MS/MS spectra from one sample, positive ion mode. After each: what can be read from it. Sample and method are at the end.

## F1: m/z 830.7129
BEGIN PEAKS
531.436 = 2
533.450 = 16
535.466 = 9
545.453 = 2 = C35H61O4+
547.469 = 3 = C35H63O4+
557.449 = 3
559.466 = 10
561.483 = 3
571.468 = 7 = C37H63O4+
573.482 = 11
585.485 = 4 = C38H65O4+
599.499 = 5 = C39H67O4+
813.693 = 7 = C52H93O6+
830.714 = 100 = C52H96NO6+ (precursor)
END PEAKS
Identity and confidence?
[M+NH4]+ of TG 49:4, C52H92O6 (rule-based lipid annotation). Retention time: 591 s.

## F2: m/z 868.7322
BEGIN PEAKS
261.220 = 2 = C18H29O+
547.466 = 3
569.452 = 7
571.469 = 21 = C37H63O4+
573.483 = 24 = C37H65O4+
575.499 = 7 = C37H67O4+
595.468 = 9 = C39H63O4+
597.484 = 16 = C39H65O4+
599.499 = 5 = C39H67O4+
601.515 = 7 = C39H69O4+
833.694 = 3
851.705 = 21 = C55H95O6+
865.940 = 1
868.732 = 100 = C55H98NO6+ (precursor)
END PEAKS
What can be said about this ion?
triacylglycerol; TG 52:6; C55H94O6; [M+NH4]+. Only the total of carbons and double bonds is known. Retention time: 592 s.

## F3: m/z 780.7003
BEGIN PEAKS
481.421 = 7 = C30H57O4+
495.439 = 2 = C31H59O4+
507.439 = 17 = C32H59O4+
509.451 = 12
521.452 = 11
523.468 = 17 = C33H63O4+
535.467 = 14
537.485 = 5 = C34H65O4+
549.487 = 3 = C35H65O4+
551.500 = 6 = C35H67O4+
563.497 = 3
577.506 = 2
745.599 = 2
780.700 = 100 = C48H94NO6+ (precursor)
END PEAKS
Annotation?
Lipid: TG 45:1 (C48H90O6, [M+NH4]+). Retention time: 601 s.

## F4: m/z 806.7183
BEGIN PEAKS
507.438 = 6 = C32H59O4+
509.451 = 19
521.451 = 3
533.449 = 15
535.465 = 20
537.483 = 2
547.467 = 20
549.482 = 15
561.481 = 18
563.496 = 3
575.499 = 6 = C37H67O4+
577.512 = 3
789.694 = 1 = C50H93O6+
806.715 = 100 = C50H96NO6+ (precursor)
END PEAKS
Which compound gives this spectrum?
triacylglycerol; TG 47:2; C50H92O6; [M+NH4]+. Retention time: 603 s.

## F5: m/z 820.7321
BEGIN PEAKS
521.453 = 48 = C33H61O4+
523.468 = 14
547.467 = 71
549.482 = 100
575.499 = 56 = C37H67O4+
577.513 = 7
803.703 = 7
820.729 = 77 = C51H98NO6+ (precursor)
END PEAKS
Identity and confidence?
Lipid: TG 48:2 (C51H94O6, [M+NH4]+). Sum composition; the individual chains are not resolved. Retention time: 606 s.

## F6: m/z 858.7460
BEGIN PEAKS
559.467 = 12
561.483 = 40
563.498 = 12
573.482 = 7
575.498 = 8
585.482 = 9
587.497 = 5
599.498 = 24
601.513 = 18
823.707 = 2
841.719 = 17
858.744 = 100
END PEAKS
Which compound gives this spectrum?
Formula only (level 4): ion C54H100NO6+; adduct uncertain. Retention time: 609 s.

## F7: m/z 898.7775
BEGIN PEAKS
263.236 = 10 = C18H31O+
265.252 = 4 = C18H33O+
337.273 = 6 = C21H37O3+
339.289 = 7 = C21H39O3+
575.499 = 9 = C37H67O4+
599.497 = 86
601.512 = 100
603.120 = 4
603.526 = 29
625.513 = 9
863.740 = 13
881.749 = 90
895.891 = 8
898.774 = 84
END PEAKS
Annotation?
The ion is best explained as C57H104NO6+. Retention time: 616 s.

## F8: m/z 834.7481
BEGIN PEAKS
535.468 = 26 = C34H63O4+
537.483 = 56 = C34H65O4+
547.468 = 5 = C35H63O4+
549.484 = 18 = C35H65O4+
551.497 = 3
561.483 = 73 = C36H65O4+
563.499 = 32 = C36H67O4+
575.499 = 68 = C37H67O4+
577.514 = 20 = C37H69O4+
589.514 = 8
817.718 = 4
834.745 = 100 = C52H100NO6+ (precursor)
END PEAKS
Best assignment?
Lipid: TG 49:2 (C52H96O6, [M+NH4]+). Retention time: 618 s.

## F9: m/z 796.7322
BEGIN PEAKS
523.469 = 100 = C33H63O4+
551.500 = 57 = C35H67O4+
796.731 = 68 = C49H98NO6+ (precursor)
END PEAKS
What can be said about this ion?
Level 3: TG 46:0 | C49H94O6 | [M+NH4]+. Only the total of carbons and double bonds is known. Retention time: 621 s.

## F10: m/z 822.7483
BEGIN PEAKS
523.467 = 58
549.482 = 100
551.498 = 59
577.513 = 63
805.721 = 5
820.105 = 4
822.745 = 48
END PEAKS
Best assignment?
Lipid: TG 48:1 (C51H96O6, [M+NH4]+). Retention time: 621 s.

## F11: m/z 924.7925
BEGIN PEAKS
269.225 = 2 = C20H29+
287.237 = 3 = C20H31O+
313.254 = 3 = C22H33O+
339.288 = 3 = C21H39O3+
575.496 = 3
577.516 = 24 = C37H69O4+
603.531 = 32 = C39H71O4+
605.545 = 7 = C39H73O4+
623.499 = 7 = C41H67O4+
625.514 = 18 = C41H69O4+
627.529 = 8
651.529 = 15 = C43H71O4+
907.768 = 19 = C59H103O6+
924.791 = 100 = C59H106NO6+ (precursor)
END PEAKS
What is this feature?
triacylglycerol; TG 56:6; C59H102O6; [M+NH4]+. Retention time: 627 s.

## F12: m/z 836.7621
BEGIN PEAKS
535.470 = 3 = C34H63O4+
537.483 = 39
549.483 = 9
551.499 = 17
563.498 = 74
565.512 = 8
577.515 = 42 = C37H69O4+
579.530 = 4 = C37H71O4+
591.529 = 3
836.760 = 100 = C52H102NO6+ (precursor)
END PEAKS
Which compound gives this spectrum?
triacylglycerol; TG 49:1; C52H98O6; [M+NH4]+. Retention time: 631 s.

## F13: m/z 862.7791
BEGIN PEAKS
551.497 = 2
561.484 = 8 = C36H65O4+
563.499 = 38 = C36H67O4+
565.514 = 25
575.499 = 25 = C37H67O4+
577.514 = 23 = C37H69O4+
589.515 = 41 = C38H69O4+
591.527 = 4
603.530 = 17 = C39H71O4+
605.544 = 5
845.752 = 2 = C54H101O6+
862.775 = 100
END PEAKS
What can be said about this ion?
[M+NH4]+ of TG 51:2, C54H100O6 (rule-based lipid annotation). Only the total of carbons and double bonds is known. Retention time: 634 s.

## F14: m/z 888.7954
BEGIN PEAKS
561.483 = 2 = C36H65O4+
563.499 = 2 = C36H67O4+
575.498 = 10
577.514 = 6
587.497 = 5
589.514 = 45 = C38H69O4+
591.530 = 37 = C38H71O4+
601.515 = 31 = C39H69O4+
603.530 = 13 = C39H71O4+
615.529 = 15
629.545 = 2 = C41H73O4+
871.763 = 8
888.791 = 100
END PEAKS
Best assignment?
triacylglycerol; TG 53:3; C56H102O6; [M+NH4]+. Retention time: 635 s.

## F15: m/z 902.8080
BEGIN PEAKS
263.237 = 4 = C18H31O+
575.500 = 20 = C37H67O4+
577.515 = 18 = C37H69O4+
601.514 = 79 = C39H69O4+
603.529 = 100
605.545 = 75
629.547 = 32 = C41H73O4+
867.772 = 4
885.784 = 25 = C57H105O6+
899.910 = 5
902.808 = 96 = C57H108NO6+ (precursor)
END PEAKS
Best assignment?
triacylglycerol; TG 54:3; C57H104O6; [M+NH4]+. Sum composition; the individual chains are not resolved. Retention time: 642 s.

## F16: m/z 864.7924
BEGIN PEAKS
551.499 = 3 = C35H67O4+
563.499 = 12 = C36H67O4+
565.515 = 36 = C36H69O4+
577.515 = 34 = C37H69O4+
579.528 = 5
591.530 = 41 = C38H71O4+
605.546 = 7 = C39H73O4+
864.793 = 100 = C54H106NO6+ (precursor)
END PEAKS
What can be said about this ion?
Level 3: TG 51:1 | C54H102O6 | [M+NH4]+. Sum composition; the individual chains are not resolved. Retention time: 645 s.

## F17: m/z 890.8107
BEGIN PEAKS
563.499 = 2 = C36H67O4+
575.499 = 8 = C37H67O4+
577.514 = 11 = C37H69O4+
589.514 = 13 = C38H69O4+
591.530 = 37 = C38H71O4+
593.545 = 17 = C38H73O4+
603.530 = 23 = C39H71O4+
605.544 = 5
617.545 = 18 = C40H73O4+
631.562 = 2 = C41H75O4+
873.784 = 2 = C56H105O6+
890.809 = 100 = C56H108NO6+ (precursor)
END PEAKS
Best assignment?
Level 3: TG 53:2 | C56H104O6 | [M+NH4]+. Only the total of carbons and double bonds is known. Retention time: 647 s.

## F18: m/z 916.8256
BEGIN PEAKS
573.482 = 2
589.516 = 3 = C38H69O4+
591.528 = 2
601.513 = 11
603.530 = 7 = C39H71O4+
615.530 = 5 = C40H71O4+
617.545 = 20 = C40H73O4+
619.561 = 15
621.576 = 3
629.544 = 3
643.560 = 4
898.887 = 9
899.797 = 4
916.824 = 100 = C58H110NO6+ (precursor)
END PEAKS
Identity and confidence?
Lipid: TG 55:3 (C58H106O6, [M+NH4]+). Retention time: 650 s.

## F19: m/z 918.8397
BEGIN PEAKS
575.496 = 14
589.513 = 2
591.529 = 2
603.528 = 10
605.544 = 3
617.545 = 7
619.561 = 15
621.575 = 18
631.560 = 3
645.575 = 12
647.591 = 1
659.593 = 1 = C43H79O4+
661.606 = 2
918.839 = 100 = C58H112NO6+ (precursor)
END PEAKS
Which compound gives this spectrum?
Level 3: TG 55:2 | C58H108O6 | [M+NH4]+. Only the total of carbons and double bonds is known. Retention time: 660 s.

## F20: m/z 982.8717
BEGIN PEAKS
597.482 = 3
599.497 = 12
661.607 = 5
681.584 = 1 = C45H77O4+
683.592 = 3 = C45H79O4+
685.607 = 16
687.623 = 6
709.604 = 1
947.842 = 1 = C63H111O5+
965.724 = 1
965.845 = 10 = C63H113O6+
982.870 = 100 = C63H116NO6+ (precursor)
END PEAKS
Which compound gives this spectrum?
[M+NH4]+ of TG 60:5, C63H112O6 (rule-based lipid annotation). Retention time: 661 s.

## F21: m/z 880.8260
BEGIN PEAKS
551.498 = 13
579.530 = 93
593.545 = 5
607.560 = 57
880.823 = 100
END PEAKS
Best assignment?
Lipid: TG 52:0 (C55H106O6, [M+NH4]+). Only the total of carbons and double bonds is known. Retention time: 664 s.

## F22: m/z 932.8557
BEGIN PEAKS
547.469 = 1 = C35H63O4+
549.484 = 2 = C35H65O4+
575.499 = 18 = C37H67O4+
577.515 = 5 = C37H69O4+
603.530 = 15 = C39H71O4+
605.546 = 8 = C39H73O4+
631.560 = 14
633.577 = 25 = C41H77O4+
635.592 = 24 = C41H79O4+
659.592 = 20 = C43H79O4+
661.605 = 4
687.623 = 2 = C45H83O4+
915.829 = 2
932.854 = 100 = C59H114NO6+ (precursor)
END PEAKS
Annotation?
triacylglycerol; TG 56:2; C59H110O6; [M+NH4]+. Only the total of carbons and double bonds is known. Retention time: 667 s.

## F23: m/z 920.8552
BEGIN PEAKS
537.482 = 2
549.482 = 3
563.499 = 2 = C36H67O4+
577.515 = 13 = C37H69O4+
591.524 = 2
605.545 = 3
619.562 = 6 = C40H75O4+
621.576 = 20
633.580 = 2 = C41H77O4+
647.592 = 19 = C42H79O4+
649.609 = 4 = C42H81O4+
661.610 = 4 = C43H81O4+
675.619 = 1
920.855 = 100 = C58H114NO6+ (precursor)
END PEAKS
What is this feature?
Level 3: TG 55:1 | C58H110O6 | [M+NH4]+. Only the total of carbons and double bonds is known. Retention time: 673 s.

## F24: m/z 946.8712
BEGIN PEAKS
561.484 = 2 = C36H65O4+
575.499 = 19 = C37H67O4+
577.516 = 1 = C37H69O4+
589.513 = 1
603.531 = 4 = C39H71O4+
645.577 = 3 = C42H77O4+
647.593 = 6 = C42H79O4+
649.607 = 23
673.607 = 17
675.620 = 2
687.624 = 2 = C45H83O4+
689.637 = 3
946.871 = 100 = C60H116NO6+ (precursor)
END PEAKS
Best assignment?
[M+NH4]+ of TG 57:2, C60H112O6 (rule-based lipid annotation). Only the total of carbons and double bonds is known. Retention time: 676 s.

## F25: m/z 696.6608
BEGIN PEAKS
369.349 = 20 = C27H45+
397.380 = 100 = C29H49+
696.658 = 29 = C47H86NO2+ (precursor)
END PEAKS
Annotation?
[M+NH4]+ of C47H82O2: SE 29:1/18:1, CCCCCCCCC=CCCCCCCCC(=O)OC1CCC2(C)C(=CCC3C2CCC2(C)C(C(C)CCC(CC)C(C)C)CCC32)C1, or an isomer much like it. Class: Steroids and steroid derivatives. Estimated probability 0.97. Retention time: 678 s.
Ranked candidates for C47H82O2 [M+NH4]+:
  SE 29:1/18:1, CCCCCCCCC=CCCCCCCCC(=O)OC1CCC2(C)C(=CCC3C2CCC2(C)C(C(C)CCC(CC)C(C)C)CCC32)C1, p=0.28
  other, p=0.72

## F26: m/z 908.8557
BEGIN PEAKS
523.466 = 4
551.498 = 18
579.529 = 15
607.560 = 31
635.592 = 45 = C41H79O4+
663.623 = 5
908.855 = 100 = C57H114NO6+ (precursor)
END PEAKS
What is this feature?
[M+NH4]+ of TG 54:0, C57H110O6 (rule-based lipid annotation). Only the total of carbons and double bonds is known. Retention time: 679 s.

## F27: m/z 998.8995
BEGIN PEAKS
587.496 = 1
599.501 = 13 = C39H67O4+
675.630 = 1 = C44H83O4+
677.645 = 1 = C44H85O4+
694.558 = 2
699.623 = 4 = C46H83O4+
701.641 = 19 = C46H85O4+
703.655 = 4 = C46H87O4+
981.878 = 8 = C64H117O6+
998.901 = 100 = C64H120NO6+ (precursor)
END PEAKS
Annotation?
triacylglycerol; TG 61:4; C64H116O6; [M+NH4]+. Retention time: 681 s.

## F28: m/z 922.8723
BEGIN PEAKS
537.483 = 4
551.498 = 18
565.512 = 3
579.527 = 9
593.545 = 2
621.577 = 11 = C40H77O4+
635.592 = 3 = C41H79O4+
649.606 = 43
663.621 = 5
677.646 = 3 = C44H85O4+
922.871 = 100 = C58H116NO6+ (precursor)
END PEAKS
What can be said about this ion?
Lipid: TG 55:0 (C58H112O6, [M+NH4]+). Retention time: 685 s.

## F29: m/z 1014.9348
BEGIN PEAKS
575.498 = 2
601.513 = 8
603.529 = 12
629.544 = 3
631.562 = 2 = C41H75O4+
685.606 = 1
687.623 = 3 = C45H83O4+
713.639 = 6 = C47H85O4+
715.654 = 20 = C47H87O4+
717.669 = 16 = C47H89O4+
741.670 = 3 = C49H89O4+
997.907 = 4
1014.933 = 100 = C65H124NO6+ (precursor)
END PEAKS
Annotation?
Lipid: TG 62:3 (C65H120O6, [M+NH4]+). Sum composition; the individual chains are not resolved. Retention time: 699 s.

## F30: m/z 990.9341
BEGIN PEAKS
551.501 = 1 = C35H67O4+
577.515 = 14 = C37H69O4+
579.531 = 5 = C37H71O4+
605.547 = 9 = C39H73O4+
607.562 = 1 = C39H75O4+
661.608 = 1 = C43H81O4+
663.624 = 3 = C43H83O4+
689.639 = 14 = C45H85O4+
691.654 = 21 = C45H87O4+
717.670 = 20 = C47H89O4+
990.935 = 100 = C63H124NO6+ (precursor)
END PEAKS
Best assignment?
Level 3: TG 60:1 | C63H120O6 | [M+NH4]+. Retention time: 714 s.

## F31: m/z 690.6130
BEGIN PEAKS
369.350 = 100 = C27H45+
673.495 = 15
673.524 = 9
690.612 = 28 = C47H80NO2+ (precursor)
END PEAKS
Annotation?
CE 20:4, C47H76O2, [M+NH4]+; cholesteryl ester by its class-specific fragments. Retention time: 727 s.

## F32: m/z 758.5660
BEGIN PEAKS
184.073 = 18 = C5H15NO4P+
281.049 = 1
429.084 = 1
503.104 = 1
758.561 = 100 = C42H81NO8P+ (precursor)
END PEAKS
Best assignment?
Lipid: PC 34:2 (C42H80NO8P, [M+H]+). Sum composition; the individual chains are not resolved. Retention time: 886 s.

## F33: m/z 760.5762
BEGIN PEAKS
184.073 = 16 = C5H15NO4P+
185.077 = 1
281.047 = 1
282.046 = 1
343.014 = 1
355.068 = 1
760.575 = 100
END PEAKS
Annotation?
Lipid: PC 34:1 (C42H82NO8P, [M+H]+). Retention time: 903 s.

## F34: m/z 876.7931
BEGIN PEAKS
577.514 = 55
579.532 = 5 = C37H71O4+
603.532 = 35 = C39H71O4+
876.793 = 100 = C55H106NO6+ (precursor)
END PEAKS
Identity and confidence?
Lipid: TG 52:2 (C55H102O6, [M+NH4]+). Retention time: 918 s.

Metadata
Source: Rattus norvegicus
Treatment: ad libitum feeding
Material: plasma
Method: reversed phase LC-QTOF
Genotype: low capacity runner
Feeding state: Fed
Time: 52 weeks of diet
Study: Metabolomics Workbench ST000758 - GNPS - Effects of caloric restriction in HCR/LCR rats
